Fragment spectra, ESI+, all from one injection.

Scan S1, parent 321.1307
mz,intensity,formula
95.0860,51,C7H11+
107.0857,55,C8H11+
137.0960,45,C9H13O+ loss of C6H9NaO5
151.0752,49,C9H11O2+ loss of C6H11NaO4
157.1009,43,C12H13+ loss of C3H9NaO6
161.0959,44,C11H13O+ loss of C4H9NaO5
173.1313,41,
203.1066,41,C13H15O2+ loss of C2H7NaO4
233.1148,196,C12H18NaO3+ loss of C3H4O3
243.1377,78,
257.1531,72,
261.1100,385,C13H18NaO4+ loss of C2H4O2
261.1478,64,
275.1642,54,
285.1489,84,
303.1227,54,
303.1593,181,
321.1309,999,C15H22NaO6+ (precursor)
Result: Likely formula C15H22O6 ([M+Na]+, ion C15H22NaO6+). Elutes at 6.0 min.

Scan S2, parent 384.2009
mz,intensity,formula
101.0600,903,C5H9O2+
243.1384,205,C16H19O2+ loss of C3H11NO5
257.1534,233,C17H21O2+ loss of C2H9NO5
285.1486,418,C18H21O3+ loss of CH9NO4
289.1436,174,C17H21O4+ loss of C2H9NO3
303.1229,171,C17H19O5+ loss of C2H11NO2
303.1590,669,C18H23O4+ loss of CH7NO3
307.1539,185,C17H23O5+ loss of C2H7NO2
313.1432,299,C19H21O4+ loss of H9NO3
321.1329,318,
321.1699,501,C18H25O5+ loss of CH5NO2
331.1540,824,C19H23O5+ loss of 2 H2O + NH3
331.1907,192,
343.1522,285,
349.1270,410,
349.1646,999,C19H25O6+ loss of H2O + NH3
367.1373,342,
367.1755,601,C19H27O7+ loss of NH3
Result: Likely formula C19H26O7 ([M+NH4]+, ion C19H30NO7+). Elutes at 5.8 min.

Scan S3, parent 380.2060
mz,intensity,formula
81.0704,120,C6H9+
107.0857,120,C8H11+
257.1545,134,C17H21O2+ loss of C3H9NO4
271.1331,127,C17H19O3+ loss of C3H11NO3
271.1672,155,
281.1533,231,
285.1470,154,
299.1640,462,C19H23O3+ loss of CH7NO3
303.1597,134,C18H23O4+ loss of C2H7NO2
317.1382,270,C18H21O5+ loss of C2H9NO
317.1746,245,C19H25O4+ loss of CH5NO2
327.1587,482,
345.1322,282,
345.1697,999,C20H25O5+ loss of H2O + NH3
362.2023,130,
363.1420,383,
363.1807,727,C20H27O6+ loss of NH3
380.2109,288,C20H30NO6+ (precursor)
Result: Likely formula C20H26O6 ([M+NH4]+, ion C20H30NO6+). Elutes at 6.3 min.

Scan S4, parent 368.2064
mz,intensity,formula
114.0919,175,
131.1179,193,
241.1220,208,C16H17O2+ loss of C3H13NO4
241.1588,205,C17H21O+ loss of C2H9NO5
259.1333,538,C16H19O3+ loss of C3H11NO3
269.1541,279,C18H21O2+ loss of CH9NO4
271.1688,458,
277.1440,211,C16H21O4+ loss of C3H9NO2
287.1281,354,C17H19O4+ loss of C2H11NO2
287.1643,544,C18H23O3+ loss of CH7NO3
305.1385,629,C17H21O5+ loss of C2H9NO
305.1746,270,C18H25O4+ loss of CH5NO2
315.1227,231,
315.1593,660,C19H23O4+ loss of 2 H2O + NH3
333.1331,714,
333.1699,999,C19H25O5+ loss of H2O + NH3
351.1434,913,
351.1810,574,C19H27O6+ loss of NH3
Result: Likely formula C19H26O6 ([M+NH4]+, ion C19H30NO6+). Elutes at 5.8 min.

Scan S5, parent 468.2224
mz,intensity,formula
83.0497,204,C5H7O+
111.0445,309,C6H7O2+
135.0805,153,C9H11O+
155.0703,823,C8H11O3+
173.0810,725,C8H13O4+
217.1066,999,C10H17O5+
323.1660,168,C21H23O3+ loss of C2H11NO6
327.1581,158,
341.1737,156,
369.1698,344,C22H25O5+ loss of CH9NO4
387.1409,140,
387.1816,313,C22H27O6+ loss of CH7NO3
397.1592,291,
405.1917,147,C22H29O7+ loss of CH5NO2
415.1731,507,
433.1870,652,C23H29O8+ loss of H2O + NH3
451.2057,254,
468.2166,144,
Result: Likely formula C23H30O9 ([M+NH4]+, ion C23H34NO9+). Elutes at 5.9 min.

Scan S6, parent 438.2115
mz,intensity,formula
161.0959,136,C11H13O+
269.1544,173,C18H21O2+ loss of C4H11NO6
293.1537,157,C20H21O2+ loss of C2H11NO6
297.1486,155,C19H21O3+ loss of C3H11NO5
311.1641,186,C20H23O3+ loss of C2H9NO5
321.1482,145,C21H21O3+ loss of CH11NO5
329.1751,136,C20H25O4+ loss of C2H7NO4
339.1592,317,C21H23O4+ loss of CH9NO4
357.1696,476,C21H25O5+ loss of CH7NO3
367.1539,137,C22H23O5+ loss of H9NO3
375.1427,175,
375.1830,237,
385.1646,519,C22H25O6+ loss of 2 H2O + NH3
385.2036,152,
403.1368,169,
403.1764,999,C22H27O7+ loss of H2O + NH3
421.1429,189,
421.1909,494,
Result: Likely formula C22H28O8 ([M+NH4]+, ion C22H32NO8+). Elutes at 5.8 min.

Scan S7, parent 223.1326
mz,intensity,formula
81.0704,203,C6H9+ loss of C7H10O3
85.0290,999,C4H5O2+ loss of C9H14O
93.0703,116,C7H9+ loss of C6H10O3
107.0858,171,C8H11+ loss of C5H8O3
121.0651,116,C8H9O+ loss of C5H10O2
121.1014,228,C9H13+ loss of C4H6O3
135.0806,136,C9H11O+ loss of C4H8O2
135.1168,120,C10H15+ loss of C3H4O3
139.1118,327,C9H15O+ loss of C4H4O2
145.1012,167,C11H13+ loss of C2H6O3
151.0754,281,C9H11O2+ loss of C4H8O
159.1168,156,C12H15+ loss of CH2O2 + H2O
163.1117,505,C11H15O+ loss of C2H4O2
165.0908,179,C10H13O2+ loss of C3H6O
167.0701,145,C9H11O3+ loss of C4H8
177.1273,347,C12H17O+ loss of CH2O2
205.1221,420,C13H17O2+ loss of H2O
223.1319,879,C13H19O3+ (precursor)
Result: Likely formula C13H18O3 ([M+H]+, ion C13H19O3+). Elutes at 6.4 min.

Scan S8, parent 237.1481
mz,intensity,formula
93.0704,63,C7H9+ loss of C7H12O3
107.0857,46,C8H11+ loss of C6H10O3
109.0651,74,C7H9O+ loss of C7H12O2
119.0856,54,C9H11+ loss of C5H10O3
121.0650,65,C8H9O+ loss of C6H12O2
131.0856,54,C10H11+ loss of C4H10O3
135.0806,74,C9H11O+ loss of C5H10O2
137.0600,53,C8H9O2+ loss of C6H12O
159.1168,229,C12H15+ loss of C2H6O3
161.0960,53,C11H13O+ loss of C3H8O2
163.0753,110,C10H11O2+ loss of C4H10O
173.1328,56,C13H17+ loss of CH2O2 + H2O
177.1274,121,C12H17O+ loss of C2H4O2
181.0860,116,C10H13O3+ loss of C4H8
194.0965,61,
201.1276,45,C14H17O+ loss of 2 H2O
219.1376,197,C14H19O2+ loss of H2O
237.1482,999,C14H21O3+ (precursor)
Result: Likely formula C14H20O3 ([M+H]+, ion C14H21O3+). Elutes at 6.2 min.

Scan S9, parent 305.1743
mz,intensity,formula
109.0653,94,C7H9O+ loss of C11H16O3
119.0856,84,C9H11+ loss of C9H14O4
135.0802,80,C9H11O+ loss of C9H14O3
137.0598,154,C8H9O2+ loss of C10H16O2
157.1011,84,C12H13+ loss of C6H12O4
159.1164,81,C12H15+ loss of C6H10O4
169.1222,108,C10H17O2+ loss of C8H8O2
171.1168,88,C13H15+ loss of C5H10O4
187.1113,108,C13H15O+ loss of C5H10O3
201.1273,90,C14H17O+ loss of C4H8O3
227.1432,90,C16H19O+ loss of C2H6O3
245.1537,123,C16H21O2+ loss of C2H4O2
247.1329,198,C15H19O3+ loss of C3H6O
259.1692,82,C17H23O2+ loss of CH2O2
269.1537,98,C18H21O2+ loss of 2 H2O
287.1289,81,
287.1648,229,C18H23O3+ loss of H2O
305.1744,999,C18H25O4+ (precursor)
Result: Composition C18H25O4+; not identified further. Elutes at 6.2 min.

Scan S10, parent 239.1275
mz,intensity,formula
85.0290,892,C4H5O2+ loss of C9H14O2
95.0860,496,C7H11+ loss of C6H8O4
97.0652,392,C6H9O+ loss of C7H10O3
107.0858,573,C8H11+ loss of C5H8O4
121.0649,250,C8H9O+ loss of C5H10O3
125.0962,999,C8H13O+ loss of C5H6O3
137.0961,951,C9H13O+ loss of C4H6O3
139.0752,379,C8H11O2+ loss of C5H8O2
153.0910,244,C9H13O2+ loss of C4H6O2
155.1066,218,C9H15O2+ loss of C4H4O2
161.0960,421,C11H13O+ loss of C2H6O3
163.0753,372,C10H11O2+ loss of C3H8O2
179.1065,658,C11H15O2+ loss of C2H4O2
193.1222,209,C12H17O2+ loss of CH2O2
197.1170,306,C11H17O3+ loss of C2H2O
203.1066,317,C13H15O2+ loss of 2 H2O
221.1169,761,C13H17O3+ loss of H2O
239.1271,643,C13H19O4+ (precursor)
Result: Likely formula C13H18O4 ([M+H]+, ion C13H19O4+). Elutes at 6.2 min.

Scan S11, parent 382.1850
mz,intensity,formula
109.0653,161,C7H9O+
255.1378,227,C17H19O2+ loss of C2H9NO5
257.1524,156,
259.1329,170,C16H19O3+ loss of C3H9NO4
273.1486,202,C17H21O3+ loss of C2H7NO4
283.1329,239,C18H19O3+ loss of CH9NO4
287.1274,199,
301.1433,552,C18H21O4+ loss of CH7NO3
301.1798,195,
311.1642,192,
319.1539,535,C18H23O5+ loss of CH5NO2
329.1379,449,
329.1750,440,
347.1487,999,C19H23O6+ loss of H2O + NH3
347.1857,476,
365.1591,959,C19H25O7+ loss of NH3
365.1972,206,
382.1842,240,C19H28NO7+ (precursor)
Result: Composition C19H28NO7+; not identified further. Elutes at 5.9 min.

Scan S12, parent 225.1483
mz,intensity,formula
81.0705,153,C6H9+ loss of C7H12O3
85.0289,999,C4H5O2+ loss of C9H16O
95.0858,117,C7H11+ loss of C6H10O3
107.0859,200,C8H11+ loss of C5H10O3
109.1014,122,C8H13+ loss of C5H8O3
119.0857,122,C9H11+ loss of C4H10O3
121.1013,176,C9H13+ loss of C4H8O3
123.0806,257,C8H11O+ loss of C5H10O2
123.1169,836,C9H15+ loss of C4H6O3
125.0598,140,C7H9O2+ loss of C6H12O
125.0961,114,C8H13O+ loss of C5H8O2
149.0962,190,C10H13O+ loss of C3H8O2
151.0754,161,C9H11O2+ loss of C4H10O
165.0912,137,C10H13O2+ loss of C3H8O
189.1275,122,C13H17O+ loss of 2 H2O
207.1021,107,
207.1378,935,C13H19O2+ loss of H2O
225.1486,641,C13H21O3+ (precursor)
Result: Composition C13H21O3+; not identified further. Elutes at 5.8 min.

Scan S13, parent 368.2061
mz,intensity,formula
119.0857,139,C9H11+
245.1533,175,C16H21O2+ loss of C3H9NO4
259.1322,144,
259.1695,178,C17H23O2+ loss of C2H7NO4
269.1543,233,C18H21O2+ loss of CH9NO4
273.1489,159,C17H21O3+ loss of C2H9NO3
287.1284,212,C17H19O4+ loss of C2H11NO2
287.1642,478,C18H23O3+ loss of CH7NO3
291.1588,178,C17H23O4+ loss of C2H7NO2
297.1485,126,C19H21O3+ loss of H9NO3
305.1381,276,C17H21O5+ loss of C2H9NO
305.1748,338,C18H25O4+ loss of CH5NO2
315.1224,132,
315.1591,569,C19H23O4+ loss of 2 H2O + NH3
333.1327,370,
333.1700,999,C19H25O5+ loss of H2O + NH3
351.1429,543,
351.1805,699,C19H27O6+ loss of NH3
Result: Likely formula C19H26O6 ([M+NH4]+, ion C19H30NO6+). Elutes at 6.2 min.

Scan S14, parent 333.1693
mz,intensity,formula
119.0856,81,C9H11+
123.0806,68,C8H11O+
133.1015,82,C10H13+
145.1013,73,C11H13+ loss of C8H12O5
157.1011,78,C12H13+ loss of C7H12O5
171.1165,87,C13H15+ loss of C6H10O5
213.1276,67,C15H17O+ loss of C4H8O4
227.1419,68,
241.0965,105,
241.1583,83,C17H21O+ loss of C2H4O4
269.1537,126,C18H21O2+ loss of CH2O2 + H2O
273.1486,74,C17H21O3+ loss of C2H4O2
283.1069,100,
287.1643,127,C18H23O3+ loss of CH2O2
297.1487,86,C19H21O3+ loss of 2 H2O
315.1221,101,
315.1595,444,C19H23O4+ loss of H2O
333.1692,999,C19H25O5+ (precursor)
Result: Composition C19H25O5+; not identified further. Elutes at 5.8 min.

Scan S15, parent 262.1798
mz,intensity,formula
81.0704,70,C6H9+ loss of C10H15NO2
91.0547,818,C7H7+ loss of C9H17NO2
95.0859,135,C7H11+ loss of C9H13NO2
105.0702,88,C8H9+ loss of C8H15NO2
117.0701,999,C9H9+ loss of C7H15NO2
129.0700,131,C10H9+ loss of C6H15NO2
131.0856,259,C10H11+ loss of C6H13NO2
143.0855,283,C11H11+ loss of C5H13NO2
145.1011,167,C11H13+ loss of C5H11NO2
147.0804,160,C10H11O+ loss of C6H13NO
183.1163,85,C14H15+ loss of C2H9NO2
185.1324,538,C14H17+ loss of C2H7NO2
199.1482,135,C15H19+ loss of CH5NO2
209.1324,263,C16H17+ loss of 2 H2O + NH3
227.1435,115,C16H19O+ loss of H2O + NH3
244.1688,196,
245.1544,54,C16H21O2+ loss of NH3
262.1807,696,C16H24NO2+ (precursor)
Result: Composition C16H24NO2+; not identified further. Elutes at 5.9 min.

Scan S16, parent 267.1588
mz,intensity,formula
81.0704,66,C6H9+ loss of C9H14O4
119.0856,68,C9H11+ loss of C6H12O4
121.1012,54,C9H13+ loss of C6H10O4
123.0805,86,C8H11O+ loss of C7H12O3
133.1011,63,C10H13+ loss of C5H10O4
151.0753,999,C9H11O2+ loss of C6H12O2
165.0912,63,C10H13O2+ loss of C5H10O2
171.1167,62,C13H15+ loss of C2H8O4
181.0860,58,C10H13O3+ loss of C5H10O
189.1273,397,C13H17O+ loss of C2H6O3
193.0859,469,C11H13O3+ loss of C4H10O
203.1428,81,C14H19O+ loss of CH2O2 + H2O
207.1373,67,
211.0964,260,C11H15O4+ loss of C4H8
231.1376,114,C15H19O2+ loss of 2 H2O
249.1122,62,
249.1482,569,C15H21O3+ loss of H2O
267.1585,605,C15H23O4+ (precursor)
Result: Composition C15H23O4+; not identified further. Elutes at 6.4 min.

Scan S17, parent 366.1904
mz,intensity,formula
96.0811,305,
159.1168,118,C12H15+
239.1421,153,
243.1373,155,
257.1533,176,C17H21O2+ loss of C2H7NO4
267.1378,148,C18H19O2+ loss of CH9NO4
271.1327,125,C17H19O3+ loss of C2H9NO3
285.1484,407,C18H21O3+ loss of CH7NO3
303.1591,448,C18H23O4+ loss of CH5NO2
313.1432,277,C19H21O4+ loss of 2 H2O + NH3
313.1794,143,
331.1173,110,
331.1538,915,C19H23O5+ loss of H2O + NH3
331.1906,195,
348.1840,148,
349.1272,180,
349.1645,999,C19H25O6+ loss of NH3
366.1935,472,C19H28NO6+ (precursor)
Result: Composition C19H28NO6+; not identified further. Elutes at 5.9 min.

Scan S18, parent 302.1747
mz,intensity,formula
107.0494,94,C7H7O+ loss of C11H17NO2
135.0804,999,C9H11O+ loss of C9H13NO2
267.1380,100,C18H19O2+ loss of H2O + NH3
302.1749,523,C18H24NO3+ (precursor)
Result: Composition C18H24NO3+; not identified further. Elutes at 5.8 min.

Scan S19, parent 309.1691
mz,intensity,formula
83.0498,135,C5H7O+
95.0859,249,C7H11+
97.0653,218,C6H9O+
107.0859,172,C8H11+
111.0444,364,C6H7O2+ loss of C11H18O3
113.0963,205,C7H13O+ loss of C10H12O4
119.0859,180,C9H11+ loss of C8H14O5
133.1012,123,C10H13+ loss of C7H12O5
137.0960,336,C9H13O+ loss of C8H12O4
139.0388,589,C7H7O3+ loss of C10H18O2
155.1065,558,C9H15O2+ loss of C8H10O3
159.1168,137,C12H15+ loss of C5H10O5
217.1220,154,C14H17O2+ loss of C3H8O3
273.1490,188,C17H21O3+ loss of 2 H2O
291.1233,120,
291.1594,592,C17H23O4+ loss of H2O
291.1955,126,
309.1721,999,C17H25O5+ (precursor)
Result: Composition C17H25O5+; not identified further. Elutes at 5.9 min.

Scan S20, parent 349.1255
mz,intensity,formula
81.0704,89,C6H9+
107.0856,76,C8H11+
109.0651,71,C7H9O+
119.0855,89,C9H11+
145.1011,77,C11H13+
243.1376,77,
247.0943,96,C12H16NaO4+ loss of C4H6O3
257.1536,84,
261.1097,117,C13H18NaO4+ loss of C3H4O3
267.1382,77,
285.1487,128,
289.1045,396,C14H18NaO5+ loss of C2H4O2
303.1589,113,
313.1434,102,
321.1310,128,C15H22NaO6+ loss of CO
331.1542,196,
331.1913,82,
349.1255,999,C16H22NaO7+ (precursor)
Result: Composition C16H22NaO7+; not identified further. This ion alone may not settle the call. Elutes at 5.8 min.

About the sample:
Source given for the study: environmental samples
Mass spectrometer: Q Exactive
Preparation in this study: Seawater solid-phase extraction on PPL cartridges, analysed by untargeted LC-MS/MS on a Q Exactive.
Extract: PPL solid-phase extraction
Material: coastal sea water DOM
Dataset: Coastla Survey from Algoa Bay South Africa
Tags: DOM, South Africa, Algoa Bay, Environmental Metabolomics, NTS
